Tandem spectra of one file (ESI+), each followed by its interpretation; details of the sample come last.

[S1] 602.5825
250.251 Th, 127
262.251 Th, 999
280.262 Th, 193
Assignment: The ion is C40H76NO2+. Class: Fatty Acyls. (p = 1.00). Eluted at 3608 s.
Peak assignments: m/z 250.251 C17H32N+; m/z 262.251 C18H32N+; m/z 280.262 C18H34NO+

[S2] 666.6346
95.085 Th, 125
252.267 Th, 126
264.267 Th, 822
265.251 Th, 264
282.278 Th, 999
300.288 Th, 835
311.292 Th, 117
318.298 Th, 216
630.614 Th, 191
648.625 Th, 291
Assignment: Likely formula C42H83NO4 ([M+H]+, ion C42H84NO4+). Class: Organooxygen compounds. (p = 0.93). Eluted at 3647 s.
Peak assignments: m/z 95.085 C7H11+; m/z 252.267 C17H34N+; m/z 264.267 C18H34N+; m/z 265.251 C18H33O+; m/z 282.278 C18H36NO+; m/z 300.288 C18H38NO2+; m/z 311.292 C20H39O2+; m/z 318.298 C18H40NO3+; m/z 630.614 C42H80NO2+ loss of 2 H2O; m/z 648.625 C42H82NO3+ loss of H2O

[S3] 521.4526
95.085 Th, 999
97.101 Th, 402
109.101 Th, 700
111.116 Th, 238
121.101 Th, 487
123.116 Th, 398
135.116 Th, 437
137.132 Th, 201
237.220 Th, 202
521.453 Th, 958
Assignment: The ion is C33H61O4+. Class: Glycerolipids. (p = 1.00). Eluted at 4131 s.
Peak assignments: m/z 95.085 C7H11+; m/z 97.101 C7H13+; m/z 109.101 C8H13+; m/z 111.116 C8H15+; m/z 121.101 C9H13+; m/z 123.116 C9H15+; m/z 135.116 C10H15+; m/z 137.132 C10H17+; m/z 237.220 C16H29O+; m/z 521.453 precursor

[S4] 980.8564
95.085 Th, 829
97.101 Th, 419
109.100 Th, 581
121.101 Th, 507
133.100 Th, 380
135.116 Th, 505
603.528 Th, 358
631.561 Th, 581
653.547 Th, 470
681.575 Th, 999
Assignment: The ion is C63H114NO6+. Class: Glycerolipids. (p = 1.00). Eluted at 4275 s.
Peak assignments: m/z 95.085 C7H11+; m/z 97.101 C7H13+; m/z 109.100 C8H13+; m/z 121.101 C9H13+; m/z 133.100 C10H13+; m/z 135.116 C10H15+; m/z 631.561 C41H75O4+; m/z 653.547 C43H73O4+; m/z 681.575 C45H77O4+

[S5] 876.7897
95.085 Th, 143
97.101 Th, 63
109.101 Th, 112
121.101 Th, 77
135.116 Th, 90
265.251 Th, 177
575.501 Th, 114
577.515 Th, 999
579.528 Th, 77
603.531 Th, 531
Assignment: Likely formula C55H102O6 ([M+NH4]+, ion C55H106NO6+). Class: Glycerolipids. (p = 0.99). Eluted at 4349 s.
Peak assignments: m/z 95.085 C7H11+; m/z 97.101 C7H13+; m/z 109.101 C8H13+; m/z 121.101 C9H13+; m/z 135.116 C10H15+; m/z 265.251 C18H33O+; m/z 575.501 C37H67O4+; m/z 577.515 C37H69O4+; m/z 603.531 C39H71O4+

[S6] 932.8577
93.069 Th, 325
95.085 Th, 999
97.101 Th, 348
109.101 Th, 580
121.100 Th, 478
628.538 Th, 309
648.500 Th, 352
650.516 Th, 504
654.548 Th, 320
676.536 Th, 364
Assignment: Likely formula C59H110O6 ([M+NH4]+, ion C59H114NO6+). Class: Glycerolipids. (p = 0.94). Eluted at 4232 s.
Peak assignments: m/z 93.069 C7H9+; m/z 95.085 C7H11+; m/z 97.101 C7H13+; m/z 109.101 C8H13+; m/z 121.100 C9H13+

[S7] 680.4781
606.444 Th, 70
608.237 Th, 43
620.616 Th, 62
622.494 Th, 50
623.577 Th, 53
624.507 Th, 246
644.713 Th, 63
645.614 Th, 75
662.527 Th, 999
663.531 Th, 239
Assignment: Unknown. Eluted at 4587 s.

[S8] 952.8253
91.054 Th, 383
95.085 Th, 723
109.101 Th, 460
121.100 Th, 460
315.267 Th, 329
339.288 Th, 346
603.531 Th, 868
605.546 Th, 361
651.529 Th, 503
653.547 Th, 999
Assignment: [M+NH4]+ of TG 58:6, C61H106O6 (rule-based lipid annotation). Eluted at 4234 s.
Peak assignments: m/z 91.054 C7H7+; m/z 95.085 C7H11+; m/z 109.101 C8H13+; m/z 121.100 C9H13+; m/z 315.267 C22H35O+; m/z 339.288 C21H39O3+; m/z 603.531 C39H71O4+; m/z 605.546 C39H73O4+; m/z 651.529 C43H71O4+; m/z 653.547 C43H73O4+

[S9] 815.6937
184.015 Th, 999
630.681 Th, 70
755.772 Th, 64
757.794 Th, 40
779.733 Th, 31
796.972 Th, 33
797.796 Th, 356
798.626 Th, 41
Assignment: The ion is C47H96N2O6P+. (p = 0.93). Eluted at 5118 s.
Peak assignments: m/z 184.015 C7H7NO3P+

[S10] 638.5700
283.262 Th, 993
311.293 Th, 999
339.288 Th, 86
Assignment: Likely formula C39H72O5 ([M+NH4]+, ion C39H76NO5+). Class: Glycerolipids. (p = 0.99). Eluted at 3537 s.
Peak assignments: m/z 283.262 C18H35O2+; m/z 311.293 C20H39O2+; m/z 339.288 C21H39O3+

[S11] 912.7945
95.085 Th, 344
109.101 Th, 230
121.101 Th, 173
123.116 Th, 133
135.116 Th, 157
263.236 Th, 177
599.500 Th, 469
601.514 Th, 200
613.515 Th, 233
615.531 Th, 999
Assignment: triacylglycerol; TG 55:5; C58H102O6; [M+NH4]+. Eluted at 4183 s.
Peak assignments: m/z 95.085 C7H11+; m/z 109.101 C8H13+; m/z 121.101 C9H13+; m/z 123.116 C9H15+; m/z 135.116 C10H15+; m/z 263.236 C18H31O+; m/z 599.500 C39H67O4+; m/z 601.514 C39H69O4+; m/z 613.515 C40H69O4+; m/z 615.531 C40H71O4+

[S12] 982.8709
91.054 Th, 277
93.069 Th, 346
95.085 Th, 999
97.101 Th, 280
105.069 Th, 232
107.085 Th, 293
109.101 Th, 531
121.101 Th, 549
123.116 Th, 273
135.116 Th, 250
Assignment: Likely formula C63H112O6 ([M+NH4]+, ion C63H116NO6+). Class: Glycerolipids. (p = 0.93). Eluted at 4309 s.
Peak assignments: m/z 91.054 C7H7+; m/z 93.069 C7H9+; m/z 95.085 C7H11+; m/z 97.101 C7H13+; m/z 105.069 C8H9+; m/z 107.085 C8H11+; m/z 109.101 C8H13+; m/z 121.101 C9H13+; m/z 123.116 C9H15+; m/z 135.116 C10H15+

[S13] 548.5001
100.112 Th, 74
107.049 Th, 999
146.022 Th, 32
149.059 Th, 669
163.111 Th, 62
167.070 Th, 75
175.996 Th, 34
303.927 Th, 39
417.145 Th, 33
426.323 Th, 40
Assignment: [M+NH4]+ of C35H62O3: Irganox 1076, CCCCCCCCCCCCCCCCCCOC(=O)CCc1cc(C(C)(C)C)c(O)c(C(C)(C)C)c1, or an isomer much like it. Class: Fatty Acyls. (p = 0.91). Eluted at 3557 s.
Possible structures for C35H62O3 [M+NH4]+ (probability): Irganox 1076, CCCCCCCCCCCCCCCCCCOC(=O)CCc1cc(C(C)(C)C)c(O)c(C(C)(C)C)c1 (0.40); something else (0.60)
Peak assignments: m/z 107.049 C7H7O+; m/z 149.059 C9H9O2+; m/z 163.111 C11H15O+; m/z 167.070 C9H11O3+

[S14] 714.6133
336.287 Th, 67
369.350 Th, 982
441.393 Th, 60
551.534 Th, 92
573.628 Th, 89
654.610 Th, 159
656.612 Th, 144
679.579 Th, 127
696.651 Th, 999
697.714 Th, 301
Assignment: Lipid: CE 22:6 (C49H76O2, [M+NH4]+). Double-bond position and branching are not determined. Eluted at 4261 s.
Peak assignments: m/z 336.287 C21H38NO2+; m/z 369.350 C27H45+; m/z 656.612 C47H78N+ loss of C2H2O2; m/z 679.579 C49H75O+ loss of H2O + NH3

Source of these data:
Organism or sample type: Mus musculus
MS platform: LTQ Orbitrap Velos
Sample metadata: material: lung; time: 2 days; treatment: mock infection (PBS); method: lipidomics LC-MS/MS positive mode, LTQ Orbitrap Velos
Study: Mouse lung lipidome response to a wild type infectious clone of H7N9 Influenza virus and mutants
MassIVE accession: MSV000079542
